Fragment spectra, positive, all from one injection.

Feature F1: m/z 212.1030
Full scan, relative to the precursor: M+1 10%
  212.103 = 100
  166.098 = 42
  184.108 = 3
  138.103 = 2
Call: C9H14N3O3+; most likely C9H13N3O3 as [M+H]+. No structure assigned. Estimated probability 0.93. tR 1.9 min. CE 30.
Fragment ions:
- 138.103 C7H12N3+ (C2H2O3 lost)
- 166.098 C8H12N3O+ (CH2O2 lost)
- 184.108 C8H14N3O2+ (CO lost)
- 212.103 C9H14N3O3+ precursor

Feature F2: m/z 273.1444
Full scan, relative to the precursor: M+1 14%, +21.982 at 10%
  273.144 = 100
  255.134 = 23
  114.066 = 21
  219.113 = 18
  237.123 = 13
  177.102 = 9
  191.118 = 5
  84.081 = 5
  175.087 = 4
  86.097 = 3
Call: C12H21N2O5+; most likely C12H20N2O5 as [M+H]+. No structure assigned. Estimated probability 0.97. tR 1.9 min. CE 30.
Fragment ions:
- 84.081 C5H10N+
- 86.097 C5H12N+
- 175.087 C10H11N2O+ (C2H10O4 lost)
- 177.102 C10H13N2O+ (C2H8O4 lost)
- 191.118 C11H15N2O+ (CH6O4 lost)
- 219.113 C12H15N2O2+ (3 H2O lost)
- 237.123 C12H17N2O3+ (2 H2O lost)
- 255.134 C12H19N2O4+ (H2O lost)
- 273.144 C12H21N2O5+ precursor
Candidates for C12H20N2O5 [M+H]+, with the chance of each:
- 4-[5-(3,4-dihydroxybutyl)pyrazin-2-yl]butane-1,2,3-triol, OCC(O)CCc1cnc(CC(O)C(O)CO)cn1 0.22
- 1-[6-(4-hydroxybutyl)pyrazin-2-yl]butane-1,2,3,4-tetrol, OCCCCc1cncc(C(O)C(O)C(O)CO)n1 0.06
- 4-[6-(2,3-dihydroxybutyl)pyrazin-2-yl]butane-1,2,3-triol, CC(O)C(O)Cc1cncc(CC(O)C(O)CO)n1 0.04
- 4-[5-(2,3-dihydroxybutyl)pyrazin-2-yl]butane-1,2,3-triol, CC(O)C(O)Cc1cnc(CC(O)C(O)CO)cn1 0.03
- other 0.65

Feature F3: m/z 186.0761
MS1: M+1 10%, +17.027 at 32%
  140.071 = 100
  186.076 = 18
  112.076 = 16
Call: C8H12NO4+; most likely C8H11NO4 as [M+H]+. No structure assigned. Estimated probability 0.87. tR 1.9 min. CE 30.
Fragment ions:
- 112.076 C6H10NO+ (C2H2O3 lost)
- 140.071 C7H10NO2+ (CH2O2 lost)
- 186.076 C8H12NO4+ precursor
Candidates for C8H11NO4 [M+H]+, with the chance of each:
- CC(=O)CN1C(=O)CCC1C(=O)O (in silico) 0.09
- 1-(2-oxopropanoyl)pyrrolidine-2-carboxylic acid, CC(=O)C(=O)N1CCCC1C(=O)O 0.05
- other 0.86

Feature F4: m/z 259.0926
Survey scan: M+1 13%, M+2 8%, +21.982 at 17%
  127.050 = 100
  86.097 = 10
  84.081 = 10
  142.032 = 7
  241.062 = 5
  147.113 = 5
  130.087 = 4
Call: Level 3: C10H14N2O6 | [M+H]+ | 5-Methyluridine or isomer | Cc1cn(C2OC(CO)C(O)C2O)c(=O)nc1O. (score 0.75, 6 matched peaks). tR 1.9 min. CE 30.
Fragment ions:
- 127.050 C5H7N2O2+

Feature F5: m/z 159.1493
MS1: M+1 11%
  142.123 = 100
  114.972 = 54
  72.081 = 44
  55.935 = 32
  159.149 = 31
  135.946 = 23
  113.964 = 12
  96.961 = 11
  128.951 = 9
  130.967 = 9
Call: C8H19N2O+; most likely C8H18N2O as [M+H]+. No structure assigned. Estimated probability 0.96. tR 1.9 min. CE 30.
Fragment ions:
- 72.081 C4H10N+ (C4H9NO lost)
- 142.123 C8H16NO+ (NH3 lost)
- 159.149 C8H19N2O+ precursor
Candidates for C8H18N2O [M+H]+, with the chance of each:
- putrescine-C4:0, CCCC(=O)NCCCCN 0.30
- other 0.70

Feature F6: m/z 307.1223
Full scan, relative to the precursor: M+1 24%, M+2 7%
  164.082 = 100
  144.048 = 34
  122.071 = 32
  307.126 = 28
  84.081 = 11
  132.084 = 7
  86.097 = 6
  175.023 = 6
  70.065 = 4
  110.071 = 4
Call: C14H19N4O2S+; most likely C14H19N4O2S as [M]+. No structure assigned. Estimated probability 0.97. tR 2.0 min. CE 30.
Fragment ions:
- 70.065 C4H8N+
- 84.081 C5H10N+
- 86.097 C5H12N+
- 110.071 C5H8N3+
- 122.071 C6H8N3+
- 132.084 C6H14NS+
- 144.048 C6H10NOS+
- 164.082 C8H10N3O+
- 307.126 C14H19N4O2S+ precursor
Candidates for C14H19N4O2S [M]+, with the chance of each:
- CC(=O)OCCc1sc[n+](Cc2cnc(C)nc2N)c1C 0.23
- CC(=O)Nc1nc(C)ncc1C[n+]1csc(CCO)c1C (in silico) 0.13
- CC(=O)Nc1ccc(C[n+]2csc(CCO)c2C)c(N)n1 0.04
- other 0.60

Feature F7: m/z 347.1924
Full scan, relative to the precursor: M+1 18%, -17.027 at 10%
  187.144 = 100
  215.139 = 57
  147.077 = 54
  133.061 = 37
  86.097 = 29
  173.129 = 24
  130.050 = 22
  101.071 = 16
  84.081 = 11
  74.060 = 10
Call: C14H27N4O6+; most likely C14H26N4O6 as [M+H]+. No structure assigned. Estimated probability 0.98. tR 2.0 min. CE 30.
Fragment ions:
- 74.060 C3H8NO+
- 84.081 C5H10N+
- 86.097 C5H12N+
- 101.071 C4H9N2O+
- 130.050 C5H8NO3+
- 133.061 C4H9N2O3+
- 147.077 C5H11N2O3+
- 173.129 C8H17N2O2+
- 187.144 C9H19N2O2+
- 215.139 C10H19N2O3+
Candidates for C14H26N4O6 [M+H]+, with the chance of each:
- Thr-Leu-Asn, CC(C)CC(NC(=O)C(N)C(C)O)C(=O)NC(CC(N)=O)C(=O)O 0.12
- Thr-Ile-Asn, CCC(C)C(NC(=O)C(N)C(C)O)C(=O)NC(CC(N)=O)C(=O)O 0.03
- other 0.85

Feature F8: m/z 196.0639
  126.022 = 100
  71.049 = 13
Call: C6H14NO4S+; most likely C6H13NO4S as [M+H]+. No structure assigned. Estimated probability 0.99. tR 2.0 min. CE 30.
Fragment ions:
- 71.049 C4H7O+
- 126.022 C2H8NO3S+ (C4H6O lost)
Candidates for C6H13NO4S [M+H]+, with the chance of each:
- 2-(butanoylamino)ethanesulfonic acid, CCCC(=O)NCCS(=O)(=O)O (in silico) 0.14
- other 0.86

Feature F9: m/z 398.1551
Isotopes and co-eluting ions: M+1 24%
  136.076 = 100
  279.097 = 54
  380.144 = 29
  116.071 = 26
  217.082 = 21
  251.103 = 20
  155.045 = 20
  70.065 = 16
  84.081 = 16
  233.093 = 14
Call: C17H24N3O8+; most likely C17H23N3O8 as [M+H]+. No structure assigned. Estimated probability 0.95. tR 2.0 min. CE 30.
Fragment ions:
- 70.065 C4H8N+
- 84.081 C5H10N+
- 116.071 C5H10NO2+
- 136.076 C8H10NO+
- 155.045 C6H7N2O3+
- 217.082 C8H13N2O5+
- 233.093 C12H13N2O3+
- 251.103 C12H15N2O4+
- 279.097 C13H15N2O5+
Candidates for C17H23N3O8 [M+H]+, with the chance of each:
- Tyr-Asp-Thr, CC(O)C(NC(=O)C(CC(=O)O)NC(=O)C(N)Cc1ccc(O)cc1)C(=O)O 0.45
- other 0.55

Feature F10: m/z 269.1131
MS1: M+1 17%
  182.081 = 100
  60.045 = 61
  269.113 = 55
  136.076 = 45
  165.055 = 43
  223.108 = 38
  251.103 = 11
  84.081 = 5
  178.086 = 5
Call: Ser-Tyr, C12H16N2O5, [M+H]+, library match (level 2). SMILES NC(CO)C(=O)NC(Cc1ccc(O)cc1)C(=O)O A positional isomer or stereoisomer could give the same spectrum. tR 2.0 min. CE 30.
Fragment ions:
- 60.045 C2H6NO+
- 136.076 C8H10NO+ tyrosine immonium
- 165.055 C9H9O3+ (*C(Cc1ccc(O)cc1)C(=O)O)
- 178.086 C10H12NO2+ (C2H5NO3 lost)
- 182.081 C9H12NO3+ (*NC(Cc1ccc(O)cc1)C(=O)O)
- 223.108 C11H15N2O3+ (CH2O2 lost)
- 251.103 C12H15N2O4+ (H2O lost)
- 269.113 C12H17N2O5+ precursor

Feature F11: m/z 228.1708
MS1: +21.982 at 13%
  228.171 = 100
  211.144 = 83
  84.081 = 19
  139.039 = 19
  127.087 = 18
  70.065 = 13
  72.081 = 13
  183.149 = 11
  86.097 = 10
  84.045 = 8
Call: C11H22N3O2+; most likely C11H21N3O2 as [M+H]+. No structure assigned. Estimated probability 0.86. tR 2.0 min. CE 30.
Fragment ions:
- 70.065 C4H8N+
- 72.081 C4H10N+
- 84.045 C4H6NO+
- 84.081 C5H10N+
- 86.097 C5H12N+
- 127.087 C6H11N2O+
- 183.149 C10H19N2O+ (CH3NO lost)
- 211.144 C11H19N2O2+ (NH3 lost)
- 228.171 C11H22N3O2+ precursor
Candidates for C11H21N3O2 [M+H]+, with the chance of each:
- 3-(4-aminobutyl)-6-propan-2-ylpiperazine-2,5-dione, CC(C)C1NC(=O)C(CCCCN)NC1=O (in silico) 0.18
- other 0.82

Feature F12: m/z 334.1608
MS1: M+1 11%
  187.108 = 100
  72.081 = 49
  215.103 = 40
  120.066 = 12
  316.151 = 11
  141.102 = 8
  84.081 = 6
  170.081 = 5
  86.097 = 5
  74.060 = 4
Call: C13H24N3O7+; most likely C13H23N3O7 as [M+H]+. No structure assigned. Likely class: Polypeptides. Estimated probability 0.99. tR 2.0 min. CE 30.
Fragment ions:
- 72.081 C4H10N+
- 74.060 C3H8NO+
- 84.081 C5H10N+
- 86.097 C5H12N+
- 120.066 C4H10NO3+
- 141.102 C7H13N2O+
- 170.081 C8H12NO3+
- 187.108 C8H15N2O3+
- 215.103 C9H15N2O4+
- 316.151 C13H22N3O6+ (H2O lost)
Candidates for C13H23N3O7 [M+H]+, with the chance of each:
- Asp-Val-Thr, CC(C)C(NC(=O)C(N)CC(=O)O)C(=O)NC(C(=O)O)C(C)O 0.49
- other 0.51

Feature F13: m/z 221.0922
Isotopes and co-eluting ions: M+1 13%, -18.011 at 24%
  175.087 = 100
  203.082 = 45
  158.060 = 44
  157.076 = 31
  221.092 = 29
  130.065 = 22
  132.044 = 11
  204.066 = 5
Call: C11H13N2O3+; most likely C11H12N2O3 as [M+H]+. No structure assigned. Estimated probability 0.96. tR 2.0 min. CE 30.
Fragment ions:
- 130.065 C9H8N+ (C2H5NO3 lost)
- 132.044 C8H6NO+ (C3H7NO2 lost)
- 157.076 C10H9N2+ (CH2O2 + H2O lost)
- 158.060 C10H8NO+ (CH5NO2 lost)
- 175.087 C10H11N2O+ (CH2O2 lost)
- 203.082 C11H11N2O2+ (H2O lost)
- 204.066 C11H10NO3+ (NH3 lost)
- 221.092 C11H13N2O3+ precursor
Candidates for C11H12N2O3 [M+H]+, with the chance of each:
- Oxindolylalanine, NC(CC1C(=O)Nc2ccccc21)C(=O)O 0.38
- O=C(O)C1CC2c3ccccc3NOC2N1 0.04
- 2-(3-amino-2-oxo-3,4-dihydro-1H-quinolin-4-yl)acetic acid, NC1C(=O)Nc2ccccc2C1CC(=O)O 0.04
- O=C(O)C1CC2(O)c3ccccc3NC2N1 0.03
- other 0.51

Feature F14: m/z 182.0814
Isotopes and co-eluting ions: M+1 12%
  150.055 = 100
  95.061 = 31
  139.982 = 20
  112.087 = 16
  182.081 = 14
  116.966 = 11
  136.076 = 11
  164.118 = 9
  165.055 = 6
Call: Composition C9H12NO3+; not identified further. Possibly formed in the source. Estimated probability 1.00. tR 2.0 min. CE 30.
Fragment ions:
- 136.076 C8H10NO+ (CH2O2 lost)
- 150.055 C8H8NO2+ (CH4O lost)
- 165.055 C9H9O3+ (NH3 lost)
- 182.081 C9H12NO3+ precursor

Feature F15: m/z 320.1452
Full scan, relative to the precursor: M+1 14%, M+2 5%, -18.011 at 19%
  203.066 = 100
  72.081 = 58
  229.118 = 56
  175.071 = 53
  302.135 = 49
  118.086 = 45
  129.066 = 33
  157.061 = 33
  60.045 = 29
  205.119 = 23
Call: C12H22N3O7+; most likely C12H21N3O7 as [M+H]+. No structure assigned. Estimated probability 0.97. tR 2.0 min. CE 30.
Fragment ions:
- 60.045 C2H6NO+
- 72.081 C4H10N+
- 118.086 C5H12NO2+
- 129.066 C5H9N2O2+
- 157.061 C6H9N2O3+
- 175.071 C6H11N2O4+
- 203.066 C7H11N2O5+
- 205.119 C8H17N2O4+
- 229.118 C10H17N2O4+ (C2H5NO3 lost)
- 302.135 C12H20N3O6+ (H2O lost)

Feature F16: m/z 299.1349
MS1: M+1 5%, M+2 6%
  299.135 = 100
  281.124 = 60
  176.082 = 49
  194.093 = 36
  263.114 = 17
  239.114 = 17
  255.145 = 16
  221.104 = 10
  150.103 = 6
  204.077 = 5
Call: C12H19N4O5+; most likely C12H18N4O5 as [M+H]+. No structure assigned. Estimated probability 0.98. tR 2.0 min. CE 30.
Fragment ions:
- 150.103 C8H12N3+
- 176.082 C9H10N3O+
- 194.093 C9H12N3O2+
- 204.077 C10H10N3O2+ (C2H9NO3 lost)
- 221.104 C10H13N4O2+ (C2H6O3 lost)
- 239.114 C10H15N4O3+ (C2H4O2 lost)
- 255.145 C11H19N4O3+ (CO2 lost)
- 263.114 C12H15N4O3+ (2 H2O lost)
- 281.124 C12H17N4O4+ (H2O lost)
- 299.135 C12H19N4O5+ precursor

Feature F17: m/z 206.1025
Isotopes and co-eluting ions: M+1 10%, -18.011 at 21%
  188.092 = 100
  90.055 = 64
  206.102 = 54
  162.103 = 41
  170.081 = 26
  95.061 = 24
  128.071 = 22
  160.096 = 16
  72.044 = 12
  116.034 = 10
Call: C8H16NO5+; most likely C8H15NO5 as [M+H]+. No structure assigned. Estimated probability 0.97. tR 2.0 min. CE 30.
Fragment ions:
- 72.044 C3H6NO+
- 90.055 C3H8NO2+
- 116.034 C4H6NO3+ (C4H10O2 lost)
- 128.071 C6H10NO2+ (C2H6O3 lost)
- 160.096 C7H14NO3+ (CH2O2 lost)
- 170.081 C8H12NO3+ (2 H2O lost)
- 188.092 C8H14NO4+ (H2O lost)
- 206.102 C8H16NO5+ precursor
Candidates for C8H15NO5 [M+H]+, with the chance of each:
- 3-[(2,3-dihydroxy-3-methylbutanoyl)amino]propanoic acid, CC(C)(O)C(O)C(=O)NCCC(=O)O 0.12
- 3-[(2,4-dihydroxy-3-methylbutanoyl)amino]propanoic acid, CC(CO)C(O)C(=O)NCCC(=O)O 0.05
- other 0.83

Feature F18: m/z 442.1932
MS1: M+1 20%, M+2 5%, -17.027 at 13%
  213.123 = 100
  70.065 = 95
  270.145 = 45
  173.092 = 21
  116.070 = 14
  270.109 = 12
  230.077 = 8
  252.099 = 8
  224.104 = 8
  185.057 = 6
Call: C18H28N5O8+; most likely C18H27N5O8 as [M+H]+. No structure assigned. Estimated probability 1.00. tR 2.1 min. CE 30.
Fragment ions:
- 70.065 C4H8N+
- 116.070 C5H10NO2+
- 173.092 C7H13N2O3+
- 185.057 C7H9N2O4+
- 213.123 C10H17N2O3+
- 224.104 C10H14N3O3+
- 230.077 C8H12N3O5+
- 252.099 C11H14N3O4+
- 270.109 C11H16N3O5+
- 270.145 C12H20N3O4+
Candidates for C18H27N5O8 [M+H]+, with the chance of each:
- NC(CC(=O)NCC(=O)O)C(=O)NCC(=O)N1CCCC1C(=O)N1CCCC1C(=O)O (in silico) 0.13
- NC(CC(=O)O)C(=O)NCC(=O)NCC(=O)N1CCCC1C(=O)N1CCCC1C(=O)O (in silico) 0.03
- other 0.84

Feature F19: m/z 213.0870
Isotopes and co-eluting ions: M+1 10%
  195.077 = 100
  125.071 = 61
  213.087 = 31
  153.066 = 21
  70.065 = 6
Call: Composition C9H13N2O4+; not identified further. Likely class: Carboxylic acids and derivatives. Estimated probability 1.00. tR 2.1 min. CE 30.
Fragment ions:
- 70.065 C4H8N+
- 125.071 C6H9N2O+ (C3H4O3 lost)
- 153.066 C7H9N2O2+ (C2H4O2 lost)
- 195.077 C9H11N2O3+ (H2O lost)
- 213.087 C9H13N2O4+ precursor

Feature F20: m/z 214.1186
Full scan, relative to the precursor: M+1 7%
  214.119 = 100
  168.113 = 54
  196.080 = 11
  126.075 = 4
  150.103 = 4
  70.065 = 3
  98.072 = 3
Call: C9H16N3O3+; most likely C9H15N3O3 as [M+H]+. No structure assigned. Estimated probability 0.96. tR 2.1 min. CE 30.
Fragment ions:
- 70.065 C4H8N+
- 98.072 C4H8N3+
- 150.103 C8H12N3+ (CH2O2 + H2O lost)
- 168.113 C8H14N3O+ (CH2O2 lost)
- 214.119 C9H16N3O3+ precursor

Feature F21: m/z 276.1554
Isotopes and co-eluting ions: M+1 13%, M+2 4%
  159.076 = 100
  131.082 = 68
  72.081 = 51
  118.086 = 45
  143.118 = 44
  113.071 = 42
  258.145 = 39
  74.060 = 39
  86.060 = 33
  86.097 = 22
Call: C11H22N3O5+; most likely C11H21N3O5 as [M+H]+. No structure assigned. Estimated probability 0.98. tR 2.1 min. CE 30.
Fragment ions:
- 72.081 C4H10N+
- 74.060 C3H8NO+
- 86.060 C4H8NO+
- 86.097 C5H12N+
- 113.071 C5H9N2O+
- 118.086 C5H12NO2+
- 131.082 C5H11N2O2+
- 143.118 C7H15N2O+
- 159.076 C6H11N2O3+
- 258.145 C11H20N3O4+ (H2O lost)
Candidates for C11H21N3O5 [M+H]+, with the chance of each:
- Gly-Thr-Val, CC(C)C(NC(=O)C(NC(=O)CN)C(C)O)C(=O)O 0.29
- Ser-Ala-Val, CC(NC(=O)C(N)CO)C(=O)NC(C(=O)O)C(C)C 0.13
- Ala-Ser-Val, CC(N)C(=O)NC(CO)C(=O)NC(C(=O)O)C(C)C 0.03
- other 0.55

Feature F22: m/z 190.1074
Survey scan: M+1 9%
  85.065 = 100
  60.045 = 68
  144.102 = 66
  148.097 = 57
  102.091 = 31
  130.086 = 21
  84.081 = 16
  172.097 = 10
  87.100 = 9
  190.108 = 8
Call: Composition C8H16NO4+; not identified further. Estimated probability 1.00. tR 2.1 min. CE 30.
Fragment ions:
- 60.045 C2H6NO+
- 84.081 C5H10N+
- 85.065 C5H9O+
- 102.091 C5H12NO+ (C3H4O3 lost)
- 130.086 C6H12NO2+ (C2H4O2 lost)
- 144.102 C7H14NO2+ (CH2O2 lost)
- 148.097 C6H14NO3+ (C2H2O lost)
- 172.097 C8H14NO3+ (H2O lost)
- 190.108 C8H16NO4+ precursor

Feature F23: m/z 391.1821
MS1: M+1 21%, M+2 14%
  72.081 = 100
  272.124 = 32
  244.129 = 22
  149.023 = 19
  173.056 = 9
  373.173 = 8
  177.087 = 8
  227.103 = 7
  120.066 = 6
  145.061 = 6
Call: C15H27N4O8+; most likely C15H26N4O8 as [M+H]+. No structure assigned. Estimated probability 1.00. tR 2.1 min. CE 30.
Fragment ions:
- 72.081 C4H10N+
- 120.066 C4H10NO3+
- 145.061 C5H9N2O3+
- 149.023 C8H5O3+
- 173.056 C6H9N2O4+
- 177.087 C6H13N2O4+
- 227.103 C10H15N2O4+
- 244.129 C10H18N3O4+
- 272.124 C11H18N3O5+
- 373.173 C15H25N4O7+ (H2O lost)
Candidates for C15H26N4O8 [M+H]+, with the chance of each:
- CC(C)C(NC(=O)C(CC(=O)O)NC(=O)CN)C(=O)NC(C(=O)O)C(C)O (in silico) 0.15
- other 0.85

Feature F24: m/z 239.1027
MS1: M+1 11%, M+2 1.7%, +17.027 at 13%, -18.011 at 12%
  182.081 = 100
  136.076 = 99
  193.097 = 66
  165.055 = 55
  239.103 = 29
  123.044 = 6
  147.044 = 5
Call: C11H14N2O4, seen as [M+H]+. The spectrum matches Gly-Tyr, NCC(O)=NC(Cc1ccc(O)cc1)C(=O)O (MSI level 2). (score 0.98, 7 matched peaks). tR 2.1 min. CE 30.
Fragment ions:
- 123.044 C7H7O2+
- 136.076 C8H10NO+ tyrosine immonium
- 147.044 C9H7O2+ (C2H8N2O2 lost)
- 165.055 C9H9O3+ (*C(Cc1ccc(O)cc1)C(=O)O)
- 182.081 C9H12NO3+ (C2H3NO lost)
- 193.097 C10H13N2O2+ (CH2O2 lost)
- 239.103 C11H15N2O4+ precursor

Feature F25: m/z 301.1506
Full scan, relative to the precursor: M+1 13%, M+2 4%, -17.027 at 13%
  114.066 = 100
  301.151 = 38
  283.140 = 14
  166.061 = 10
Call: C12H21N4O5+; most likely C12H20N4O5 as [M+H]+. No structure assigned. Estimated probability 0.83. tR 2.1 min. CE 30.
Fragment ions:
- 114.066 C4H8N3O+
- 166.061 C7H8N3O2+
- 283.140 C12H19N4O4+ (H2O lost)
- 301.151 C12H21N4O5+ precursor

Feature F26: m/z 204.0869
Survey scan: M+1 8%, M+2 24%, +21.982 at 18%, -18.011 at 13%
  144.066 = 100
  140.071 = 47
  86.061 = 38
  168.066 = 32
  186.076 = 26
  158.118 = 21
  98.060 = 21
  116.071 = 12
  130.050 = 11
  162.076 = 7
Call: Composition C8H14NO5+; not identified further. Estimated probability 1.00. tR 2.1 min. CE 30.
Fragment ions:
- 86.061 C4H8NO+
- 98.060 C5H8NO+
- 116.071 C5H10NO2+ (C3H4O3 lost)
- 130.050 C5H8NO3+ (C3H6O2 lost)
- 140.071 C7H10NO2+ (CH2O2 + H2O lost)
- 144.066 C6H10NO3+ (C2H4O2 lost)
- 162.076 C6H12NO4+ (C2H2O lost)
- 168.066 C8H10NO3+ (2 H2O lost)
- 186.076 C8H12NO4+ (H2O lost)

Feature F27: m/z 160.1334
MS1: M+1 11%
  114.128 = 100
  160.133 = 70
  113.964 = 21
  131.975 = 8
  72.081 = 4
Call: Composition C8H18NO2+; not identified further. Estimated probability 1.00. tR 2.1 min. CE 30.
Fragment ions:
- 72.081 C4H10N+ (C4H8O2 lost)
- 114.128 C7H16N+ (CH2O2 lost)
- 160.133 C8H18NO2+ precursor

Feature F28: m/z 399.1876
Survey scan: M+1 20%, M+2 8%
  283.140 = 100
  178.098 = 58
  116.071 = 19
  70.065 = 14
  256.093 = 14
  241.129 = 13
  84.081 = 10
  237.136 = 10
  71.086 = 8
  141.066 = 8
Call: C17H27N4O7+; most likely C17H26N4O7 as [M+H]+. No structure assigned. Estimated probability 0.95. tR 2.1 min. CE 30.
Fragment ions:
- 70.065 C4H8N+
- 71.086 C5H11+
- 84.081 C5H10N+
- 116.071 C5H10NO2+
- 141.066 C6H9N2O2+
- 178.098 C9H12N3O+
- 237.136 C11H17N4O2+
- 241.129 C10H17N4O3+
- 256.093 C10H14N3O5+
- 283.140 C12H19N4O4+

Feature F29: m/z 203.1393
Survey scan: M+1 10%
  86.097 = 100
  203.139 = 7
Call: Composition C9H19N2O3+; not identified further. Estimated probability 0.97. tR 2.2 min. CE 30.
Fragment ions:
- 86.097 C5H12N+
- 203.139 C9H19N2O3+ precursor
Candidates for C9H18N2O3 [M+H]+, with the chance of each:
- Leu-ala, CC(C)CC(N)C(=O)NC(C)C(=O)O 0.14
- Ala-Leu, CC(C)CC(NC(=O)C(C)N)C(=O)O 0.07
- Ala-Ile, CCC(C)C(NC(=O)C(C)N)C(=O)O 0.05
- other 0.74

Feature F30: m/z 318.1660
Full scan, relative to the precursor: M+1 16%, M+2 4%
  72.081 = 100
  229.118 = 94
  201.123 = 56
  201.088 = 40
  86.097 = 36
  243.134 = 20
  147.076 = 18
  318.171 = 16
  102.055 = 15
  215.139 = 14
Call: C13H24N3O6+; most likely C13H23N3O6 as [M+H]+. No structure assigned. Likely class: Polypeptides. Estimated probability 0.97. tR 2.2 min. CE 30.
Fragment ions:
- 72.081 C4H10N+
- 86.097 C5H12N+
- 102.055 C4H8NO2+
- 147.076 C5H11N2O3+
- 201.088 C8H13N2O4+
- 201.123 C9H17N2O3+
- 215.139 C10H19N2O3+
- 229.118 C10H17N2O4+ (C3H7NO2 lost)
- 243.134 C11H19N2O4+ (C2H5NO2 lost)
Candidates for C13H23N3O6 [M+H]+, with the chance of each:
- Val-Glu-Ala, CC(NC(=O)C(CCC(=O)O)NC(=O)C(N)C(C)C)C(=O)O 0.45
- Val-Ala-Glu, CC(NC(=O)C(N)C(C)C)C(=O)NC(CCC(=O)O)C(=O)O 0.07
- other 0.48

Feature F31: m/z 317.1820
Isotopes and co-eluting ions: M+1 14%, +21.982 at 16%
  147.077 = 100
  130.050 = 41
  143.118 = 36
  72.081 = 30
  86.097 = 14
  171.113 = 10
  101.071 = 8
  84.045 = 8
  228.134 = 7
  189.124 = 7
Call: C13H25N4O5+; most likely C13H24N4O5 as [M+H]+. No structure assigned. Estimated probability 0.98. tR 2.2 min. CE 30.
Fragment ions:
- 72.081 C4H10N+
- 84.045 C4H6NO+
- 86.097 C5H12N+
- 101.071 C4H9N2O+
- 130.050 C5H8NO3+
- 143.118 C7H15N2O+
- 147.077 C5H11N2O3+
- 171.113 C8H15N2O2+
- 189.124 C8H17N2O3+
- 228.134 C10H18N3O3+ (C3H7NO2 lost)
Candidates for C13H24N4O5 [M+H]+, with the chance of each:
- Gly-Leu-Gln, CC(C)CC(NC(=O)CN)C(=O)NC(CCC(N)=O)C(=O)O 0.17
- Gly-Ile-Gln, CCC(C)C(NC(=O)CN)C(=O)NC(CCC(N)=O)C(=O)O 0.12
- other 0.71

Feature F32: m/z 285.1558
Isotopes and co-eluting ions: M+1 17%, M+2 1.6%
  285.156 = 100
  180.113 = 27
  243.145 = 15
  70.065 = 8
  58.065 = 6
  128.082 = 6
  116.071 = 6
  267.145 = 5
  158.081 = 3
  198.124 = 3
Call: C12H21N4O4+; most likely C12H20N4O4 as [M+H]+. No structure assigned. Estimated probability 0.80. tR 2.2 min. CE 30.
Fragment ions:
- 58.065 C3H8N+
- 70.065 C4H8N+
- 116.071 C5H10NO2+
- 128.082 C5H10N3O+
- 158.081 C7H12NO3+
- 180.113 C9H14N3O+
- 198.124 C9H16N3O2+ (C3H5NO2 lost)
- 243.145 C10H19N4O3+ (C2H2O lost)
- 267.145 C12H19N4O3+ (H2O lost)
- 285.156 C12H21N4O4+ precursor
Candidates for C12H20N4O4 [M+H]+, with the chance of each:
- CC(=O)NC(CCCN=C1NC(=O)C(C)N1C)C(=O)O (in silico) 0.13
- other 0.87

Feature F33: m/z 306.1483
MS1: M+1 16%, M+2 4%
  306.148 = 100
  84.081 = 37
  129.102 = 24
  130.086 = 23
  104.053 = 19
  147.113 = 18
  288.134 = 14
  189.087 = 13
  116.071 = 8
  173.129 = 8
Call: C12H24N3O4S+; most likely C12H23N3O4S as [M+H]+. No structure assigned. Estimated probability 0.96. tR 2.2 min. CE 30.
Fragment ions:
- 84.081 C5H10N+
- 104.053 C4H10NS+
- 116.071 C5H10NO2+
- 129.102 C6H13N2O+
- 130.086 C6H12NO2+
- 147.113 C6H15N2O2+
- 173.129 C8H17N2O2+
- 189.087 C7H13N2O4+
- 306.148 C12H24N3O4S+ precursor
Candidates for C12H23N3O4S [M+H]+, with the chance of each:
- CSCCC(NC=O)C(=O)NC(CCCCN)C(=O)O (in silico) 0.20
- other 0.80

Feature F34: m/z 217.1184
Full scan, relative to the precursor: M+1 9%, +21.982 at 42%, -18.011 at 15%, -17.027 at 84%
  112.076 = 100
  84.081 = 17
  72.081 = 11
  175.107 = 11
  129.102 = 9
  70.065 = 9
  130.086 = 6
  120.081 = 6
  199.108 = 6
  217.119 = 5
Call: Formula C9H16N2O4, ion [M+H]+. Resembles 2,5-Bis(acetylamino)pentanoic acid (O=C(C)NC(CCCNC(C)=O)C(=O)O) but not peak for peak; possibly an isomer. tR 2.2 min. CE 30.
Fragment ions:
- 70.065 C4H8N+
- 72.081 C4H10N+
- 84.081 C5H10N+
- 112.076 C6H10NO+
- 129.102 C6H13N2O+ (C3H4O3 lost)
- 130.086 C6H12NO2+ (C3H5NO2 lost)
- 175.107 C7H15N2O3+ (C2H2O lost)
- 199.108 C9H15N2O3+ (H2O lost)
- 217.119 C9H17N2O4+ precursor

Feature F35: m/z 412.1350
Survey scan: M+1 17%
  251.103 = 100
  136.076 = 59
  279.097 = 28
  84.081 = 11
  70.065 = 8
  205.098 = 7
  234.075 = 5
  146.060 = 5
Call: C17H22N3O9+; most likely C17H21N3O9 as [M+H]+. No structure assigned. Estimated probability 1.00. tR 2.2 min. CE 30.
Fragment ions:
- 70.065 C4H8N+
- 84.081 C5H10N+
- 136.076 C8H10NO+
- 146.060 C9H8NO+
- 205.098 C11H13N2O2+
- 251.103 C12H15N2O4+
- 279.097 C13H15N2O5+
Candidates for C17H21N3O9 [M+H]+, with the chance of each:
- Asp-Tyr-Asp, NC(CC(=O)O)C(=O)NC(Cc1ccc(O)cc1)C(=O)NC(CC(=O)O)C(=O)O 0.48
- other 0.52

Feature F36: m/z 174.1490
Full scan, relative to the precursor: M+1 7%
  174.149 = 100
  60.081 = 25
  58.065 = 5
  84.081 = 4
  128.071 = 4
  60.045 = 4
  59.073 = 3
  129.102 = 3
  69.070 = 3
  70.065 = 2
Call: Composition C9H20NO2+; not identified further. Likely class: Carboxylic acids and derivatives. Estimated probability 1.00. tR 2.2 min. CE 30.
Fragment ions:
- 58.065 C3H8N+
- 60.045 C2H6NO+
- 60.081 C3H10N+
- 69.070 C5H9+
- 70.065 C4H8N+
- 84.081 C5H10N+ (C4H10O2 lost)
- 174.149 C9H20NO2+ precursor

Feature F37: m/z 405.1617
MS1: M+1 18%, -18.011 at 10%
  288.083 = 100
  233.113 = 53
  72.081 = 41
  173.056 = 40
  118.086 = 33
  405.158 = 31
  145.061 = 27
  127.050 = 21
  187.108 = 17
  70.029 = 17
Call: C15H25N4O9+; most likely C15H24N4O9 as [M+H]+. No structure assigned. Estimated probability 1.00. tR 2.2 min. CE 30.
Fragment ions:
- 70.029 C3H4NO+
- 72.081 C4H10N+
- 118.086 C5H12NO2+
- 127.050 C5H7N2O2+
- 145.061 C5H9N2O3+
- 173.056 C6H9N2O4+
- 187.108 C8H15N2O3+
- 233.113 C9H17N2O5+
- 288.083 C10H14N3O7+
- 405.158 C15H25N4O9+ precursor
Candidates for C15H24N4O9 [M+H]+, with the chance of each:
- CC(C)C(NC(=O)C(CC(=O)O)NC(=O)CNC(=O)C(N)CC(=O)O)C(=O)O (in silico) 0.08
- CC(C)C(NC(=O)C(CC(=O)O)NC(=O)C(CC(=O)O)NC(=O)CN)C(=O)O (in silico) 0.03
- other 0.89

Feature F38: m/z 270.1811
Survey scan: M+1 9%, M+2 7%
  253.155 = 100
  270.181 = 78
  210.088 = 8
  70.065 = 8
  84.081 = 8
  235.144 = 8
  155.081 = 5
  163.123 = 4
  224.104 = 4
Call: Composition C13H24N3O3+; not identified further. Estimated probability 0.91. tR 2.2 min. CE 30.
Fragment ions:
- 70.065 C4H8N+
- 84.081 C5H10N+
- 155.081 C7H11N2O2+
- 163.123 C10H15N2+
- 235.144 C13H19N2O2+ (H2O + NH3 lost)
- 253.155 C13H21N2O3+ (NH3 lost)
- 270.181 C13H24N3O3+ precursor
Candidates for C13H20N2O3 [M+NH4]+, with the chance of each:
- NCCCCNC(Cc1ccc(O)cc1)C(=O)O 0.22
- other 0.78

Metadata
Acquired on: Thermo Q Exactive Orbitrap
Run type: pooled QC
This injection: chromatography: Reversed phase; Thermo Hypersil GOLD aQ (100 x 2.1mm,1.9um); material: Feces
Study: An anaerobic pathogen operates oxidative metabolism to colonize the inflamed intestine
